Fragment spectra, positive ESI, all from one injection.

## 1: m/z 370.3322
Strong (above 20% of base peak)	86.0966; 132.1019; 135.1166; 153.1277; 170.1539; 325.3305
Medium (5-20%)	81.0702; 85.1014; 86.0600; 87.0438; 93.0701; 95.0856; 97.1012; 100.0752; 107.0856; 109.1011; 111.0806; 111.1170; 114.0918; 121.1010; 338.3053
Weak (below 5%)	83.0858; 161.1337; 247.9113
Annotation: C22H44NO3+; most likely C22H43NO3 as [M+H]+. No structure assigned. Likely class: Fatty Acyls. Estimated probability 0.95. It comes off at 11.4 min.
Peaks:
- 338.3053: C21H40NO2+ (CH4O lost)
- 170.1539: C10H20NO+
- 153.1277: C10H17O+
- 135.1166: C10H15+
- 132.1019: C6H14NO2+
- 121.1010: C9H13+
- 114.0918: C6H12NO+
- 111.1170: C8H15+
- 111.0806: C7H11O+
- 109.1011: C8H13+
- 107.0856: C8H11+
- 100.0752: C5H10NO+
- 97.1012: C7H13+
- 95.0856: C7H11+
- 93.0701: C7H9+
- 87.0438: C4H7O2+
- 86.0966: C5H12N+
- 86.0600: C4H8NO+
- 85.1014: C6H13+
- 83.0858: C6H11+
- 81.0702: C6H9+
Ranked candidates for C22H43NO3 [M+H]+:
- [(3R)-1-amino-1-oxodecan-3-yl] dodecanoate, CCCCCCCCCCCC(=O)OC(CCCCCCC)CC(N)=O: 0.45
- something else: 0.55

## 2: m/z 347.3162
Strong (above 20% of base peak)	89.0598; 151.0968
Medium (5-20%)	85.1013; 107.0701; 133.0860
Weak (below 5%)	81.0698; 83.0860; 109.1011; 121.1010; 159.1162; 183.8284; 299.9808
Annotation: Composition C20H43O4+; not identified further. Estimated probability 1.00. It comes off at 11.4 min.
Peaks:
- 151.0968: C6H15O4+
- 107.0701: C4H11O3+
- 85.1013: C6H13+
- 81.0698: C6H9+

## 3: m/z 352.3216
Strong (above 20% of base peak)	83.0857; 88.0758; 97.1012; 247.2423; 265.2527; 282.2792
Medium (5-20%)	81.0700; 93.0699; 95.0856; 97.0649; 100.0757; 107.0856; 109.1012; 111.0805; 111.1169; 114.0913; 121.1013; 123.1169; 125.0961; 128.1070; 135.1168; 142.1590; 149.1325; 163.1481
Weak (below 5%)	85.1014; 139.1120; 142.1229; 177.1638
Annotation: C22H42NO2+; most likely C22H41NO2 as [M+H]+. No structure assigned. Estimated probability 0.78. It comes off at 11.4 min.
Peaks:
- 282.2792: C18H36NO+ (C4H6O lost)
- 265.2527: C18H33O+ (C4H9NO lost)
- 247.2423: C18H31+
- 163.1481: C12H19+
- 149.1325: C11H17+
- 142.1590: C9H20N+
- 139.1120: C9H15O+
- 135.1168: C10H15+
- 128.1070: C7H14NO+
- 125.0961: C8H13O+
- 123.1169: C9H15+
- 121.1013: C9H13+
- 114.0913: C6H12NO+
- 111.1169: C8H15+
- 111.0805: C7H11O+
- 109.1012: C8H13+
- 107.0856: C8H11+
- 100.0757: C5H10NO+
- 97.1012: C7H13+
- 97.0649: C6H9O+
- 95.0856: C7H11+
- 93.0699: C7H9+
- 88.0758: C4H10NO+
- 85.1014: C6H13+
- 83.0857: C6H11+
- 81.0700: C6H9+
Ranked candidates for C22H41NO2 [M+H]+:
- N-butanoyloctadec-9-enamide, CCCCCCCCC=CCCCCCCCC(=O)NC(=O)CCC: 0.21
- N-(2-methylprop-2-enoyl)octadecanamide, C=C(C)C(=O)NC(=O)CCCCCCCCCCCCCCCCC: 0.04
- something else: 0.75

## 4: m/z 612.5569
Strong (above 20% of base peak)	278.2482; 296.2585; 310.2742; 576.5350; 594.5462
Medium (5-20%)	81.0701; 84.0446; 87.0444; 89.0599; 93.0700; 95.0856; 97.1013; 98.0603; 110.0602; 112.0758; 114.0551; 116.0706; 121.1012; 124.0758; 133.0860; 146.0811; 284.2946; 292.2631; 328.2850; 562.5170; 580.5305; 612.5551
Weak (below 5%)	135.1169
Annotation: C37H74NO5+; most likely C37H73NO5 as [M+H]+. No structure assigned. Estimated probability 0.98. It comes off at 11.4 min.
Peaks:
- 612.5551: precursor
- 594.5462: C37H72NO4+ (H2O lost)
- 580.5305: C36H70NO4+ (CH4O lost)
- 576.5350: C37H70NO3+ (2 H2O lost)
- 328.2850: C19H38NO3+
- 310.2742: C19H36NO2+
- 296.2585: C18H34NO2+
- 292.2631: C19H34NO+
- 284.2946: C18H38NO+
- 278.2482: C18H32NO+
- 146.0811: C6H12NO3+
- 135.1169: C10H15+
- 124.0758: C7H10NO+
- 121.1012: C9H13+
- 116.0706: C5H10NO2+
- 114.0551: C5H8NO2+
- 112.0758: C6H10NO+
- 110.0602: C6H8NO+
- 98.0603: C5H8NO+
- 97.1013: C7H13+
- 95.0856: C7H11+
- 93.0700: C7H9+
- 87.0444: C4H7O2+
- 84.0446: C4H6NO+
- 81.0701: C6H9+

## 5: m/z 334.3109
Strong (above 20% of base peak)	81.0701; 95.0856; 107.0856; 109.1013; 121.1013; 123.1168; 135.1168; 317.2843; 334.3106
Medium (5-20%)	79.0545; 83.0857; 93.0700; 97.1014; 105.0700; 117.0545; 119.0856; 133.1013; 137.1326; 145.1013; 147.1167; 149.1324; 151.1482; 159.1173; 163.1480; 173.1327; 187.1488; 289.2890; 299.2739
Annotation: Composition C22H40NO+; not identified further. Estimated probability 1.00. It comes off at 11.4 min.
Peaks:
- 334.3106: precursor
- 317.2843: C22H37O+ (NH3 lost)
- 299.2739: C22H35+ (H2O + NH3 lost)
- 289.2890: C21H37+ (CH3NO lost)
- 173.1327: C13H17+
- 163.1480: C12H19+
- 159.1173: C12H15+
- 151.1482: C11H19+
- 149.1324: C11H17+
- 147.1167: C11H15+
- 145.1013: C11H13+
- 137.1326: C10H17+
- 135.1168: C10H15+
- 133.1013: C10H13+
- 123.1168: C9H15+
- 121.1013: C9H13+
- 119.0856: C9H11+
- 109.1013: C8H13+
- 107.0856: C8H11+
- 105.0700: C8H9+
- 97.1014: C7H13+
- 95.0856: C7H11+
- 93.0700: C7H9+
- 83.0857: C6H11+
- 81.0701: C6H9+
- 79.0545: C6H7+

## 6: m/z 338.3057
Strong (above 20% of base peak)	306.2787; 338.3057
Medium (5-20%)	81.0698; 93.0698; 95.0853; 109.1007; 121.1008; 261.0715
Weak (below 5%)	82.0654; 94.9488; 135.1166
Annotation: Composition C21H40NO2+; not identified further. Estimated probability 0.99. It comes off at 11.4 min.
Peaks:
- 338.3057: precursor
- 306.2787: C20H36NO+ (CH4O lost)
- 135.1166: C10H15+
- 121.1008: C9H13+
- 109.1007: C8H13+
- 95.0853: C7H11+
- 93.0698: C7H9+
- 82.0654: C5H8N+
- 81.0698: C6H9+

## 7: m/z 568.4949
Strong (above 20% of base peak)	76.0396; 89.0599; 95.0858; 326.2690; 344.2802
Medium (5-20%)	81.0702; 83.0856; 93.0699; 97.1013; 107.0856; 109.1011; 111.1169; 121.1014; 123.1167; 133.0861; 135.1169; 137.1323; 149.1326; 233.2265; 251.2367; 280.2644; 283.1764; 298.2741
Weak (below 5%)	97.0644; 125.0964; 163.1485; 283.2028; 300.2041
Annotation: C34H66NO5+; most likely C34H65NO5 as [M+H]+. No structure assigned. Likely class: Carboxylic acids and derivatives. Estimated probability 0.98. It comes off at 11.5 min.
Peaks:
- 344.2802: C19H38NO4+
- 326.2690: C19H36NO3+
- 298.2741: C18H36NO2+
- 280.2644: C18H34NO+
- 251.2367: C17H31O+
- 233.2265: C17H29+
- 149.1326: C11H17+
- 137.1323: C10H17+
- 135.1169: C10H15+
- 125.0964: C8H13O+
- 123.1167: C9H15+
- 121.1014: C9H13+
- 111.1169: C8H15+
- 109.1011: C8H13+
- 107.0856: C8H11+
- 97.1013: C7H13+
- 97.0644: C6H9O+
- 95.0858: C7H11+
- 93.0699: C7H9+
- 83.0856: C6H11+
- 81.0702: C6H9+
- 76.0396: C2H6NO2+
Ranked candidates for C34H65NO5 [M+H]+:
- CC(C)CCCCCCCCCCCC(=O)OC(CCCCCCCCCCCC(C)C)CC(=O)NCC(=O)O: 0.48
- something else: 0.52

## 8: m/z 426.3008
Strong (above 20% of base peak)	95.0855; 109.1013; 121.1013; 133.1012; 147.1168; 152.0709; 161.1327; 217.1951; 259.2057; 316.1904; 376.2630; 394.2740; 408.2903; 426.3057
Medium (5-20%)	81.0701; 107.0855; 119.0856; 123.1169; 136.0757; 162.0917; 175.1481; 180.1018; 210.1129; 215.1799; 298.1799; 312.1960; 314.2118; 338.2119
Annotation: Composition C27H40NO3+; not identified further. Likely class: Prenol lipids. Estimated probability 0.99. It comes off at 11.5 min.
Peaks:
- 408.2903: C27H38NO2+ (H2O lost)
- 394.2740: C26H36NO2+ (CH4O lost)
- 376.2630: C26H34NO+ (CH6O2 lost)
- 338.2119: C22H28NO2+ (C5H12O lost)
- 316.1904: C19H26NO3+
- 314.2118: C20H28NO2+
- 312.1960: C20H26NO2+
- 298.1799: C19H24NO2+
- 259.2057: C18H27O+
- 217.1951: C16H25+
- 215.1799: C16H23+
- 210.1129: C11H16NO3+
- 180.1018: C10H14NO2+
- 175.1481: C13H19+
- 162.0917: C10H12NO+
- 161.1327: C12H17+
- 152.0709: C8H10NO2+
- 147.1168: C11H15+
- 136.0757: C8H10NO+
- 133.1012: C10H13+
- 123.1169: C9H15+
- 121.1013: C9H13+
- 119.0856: C9H11+
- 109.1013: C8H13+
- 107.0855: C8H11+
- 95.0855: C7H11+
- 81.0701: C6H9+

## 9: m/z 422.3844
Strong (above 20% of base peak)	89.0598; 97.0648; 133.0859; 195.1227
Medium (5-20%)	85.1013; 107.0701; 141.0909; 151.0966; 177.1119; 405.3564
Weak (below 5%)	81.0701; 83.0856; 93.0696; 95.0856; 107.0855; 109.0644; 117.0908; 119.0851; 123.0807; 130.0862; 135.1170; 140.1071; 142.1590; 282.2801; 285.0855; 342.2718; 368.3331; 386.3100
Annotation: C23H52NO5+; most likely C23H48O5 as [M+NH4]+. No structure assigned. Estimated probability 0.94. It comes off at 11.6 min.
Peaks:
- 405.3564: C23H49O5+ (NH3 lost)
- 195.1227: C8H19O5+
- 151.0966: C6H15O4+
- 141.0909: C8H13O2+
- 107.0701: C4H11O3+
- 97.0648: C6H9O+
- 85.1013: C6H13+
Ranked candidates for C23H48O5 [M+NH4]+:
- 2-[2-[2-(2-pentadecoxyethoxy)ethoxy]ethoxy]ethanol, CCCCCCCCCCCCCCCOCCOCCOCCOCCO: 0.52
- something else: 0.48

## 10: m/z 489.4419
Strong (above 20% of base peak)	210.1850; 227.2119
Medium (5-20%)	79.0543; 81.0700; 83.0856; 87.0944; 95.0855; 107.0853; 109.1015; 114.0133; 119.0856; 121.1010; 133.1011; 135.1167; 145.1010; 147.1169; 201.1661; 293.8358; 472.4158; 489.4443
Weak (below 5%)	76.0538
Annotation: Composition C31H57N2O2+; not identified further. Estimated probability 0.99. It comes off at 11.6 min.
Peaks:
- 489.4443: precursor
- 472.4158: C31H54NO2+ (NH3 lost)
- 227.2119: C13H27N2O+
- 210.1850: C13H24NO+
- 147.1169: C11H15+
- 145.1010: C11H13+
- 135.1167: C10H15+
- 133.1011: C10H13+
- 121.1010: C9H13+
- 119.0856: C9H11+
- 109.1015: C8H13+
- 107.0853: C8H11+
- 95.0855: C7H11+
- 83.0856: C6H11+
- 81.0700: C6H9+
- 79.0543: C6H7+

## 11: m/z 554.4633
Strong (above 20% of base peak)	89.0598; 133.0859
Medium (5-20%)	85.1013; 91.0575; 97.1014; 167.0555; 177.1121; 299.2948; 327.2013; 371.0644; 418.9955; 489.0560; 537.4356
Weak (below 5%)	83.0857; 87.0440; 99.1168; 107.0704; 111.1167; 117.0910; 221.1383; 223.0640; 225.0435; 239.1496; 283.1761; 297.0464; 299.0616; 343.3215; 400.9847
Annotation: C29H64NO8+; most likely C29H60O8 as [M+NH4]+. No structure assigned. Likely class: Organooxygen compounds. Estimated probability 0.99. It comes off at 11.6 min.
Peaks:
- 537.4356: C29H61O8+ (NH3 lost)
- 327.2013: C14H31O8+
- 299.2948: C19H39O2+
- 167.0555: C5H11O6+
- 97.1014: C7H13+
- 87.0440: C4H7O2+
- 85.1013: C6H13+
Ranked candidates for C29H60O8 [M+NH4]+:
- CCCCCCCCCCCCCCCOCCOCCOCCOCCOCCOCCOCCO: 0.42
- something else: 0.58

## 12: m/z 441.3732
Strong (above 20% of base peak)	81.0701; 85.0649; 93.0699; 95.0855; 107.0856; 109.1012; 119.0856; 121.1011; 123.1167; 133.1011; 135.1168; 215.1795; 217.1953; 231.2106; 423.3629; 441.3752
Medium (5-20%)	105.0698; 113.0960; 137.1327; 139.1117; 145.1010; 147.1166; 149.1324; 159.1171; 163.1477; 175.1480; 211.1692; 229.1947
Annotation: Composition C30H49O2+; not identified further. Likely class: Prenol lipids. Estimated probability 1.00. It comes off at 11.7 min.
Peaks:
- 441.3752: precursor
- 423.3629: C30H47O+ (H2O lost)
- 231.2106: C17H27+
- 229.1947: C17H25+
- 217.1953: C16H25+
- 215.1795: C16H23+
- 211.1692: C13H23O2+
- 175.1480: C13H19+
- 163.1477: C12H19+
- 159.1171: C12H15+
- 149.1324: C11H17+
- 147.1166: C11H15+
- 145.1010: C11H13+
- 139.1117: C9H15O+
- 137.1327: C10H17+
- 135.1168: C10H15+
- 133.1011: C10H13+
- 123.1167: C9H15+
- 121.1011: C9H13+
- 119.0856: C9H11+
- 113.0960: C7H13O+
- 109.1012: C8H13+
- 107.0856: C8H11+
- 105.0698: C8H9+
- 95.0855: C7H11+
- 93.0699: C7H9+
- 85.0649: C5H9O+
- 81.0701: C6H9+

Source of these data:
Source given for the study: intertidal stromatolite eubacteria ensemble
Mass spectrometer: Q Exactive
Study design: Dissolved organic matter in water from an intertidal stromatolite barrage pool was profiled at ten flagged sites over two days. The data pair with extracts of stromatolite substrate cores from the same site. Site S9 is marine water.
Extract: methanol (100%)
Site: S1
Setting: stromatolite barrage pool
Method: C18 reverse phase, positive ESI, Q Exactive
Material: pool water (dissolved organic matter)
Study: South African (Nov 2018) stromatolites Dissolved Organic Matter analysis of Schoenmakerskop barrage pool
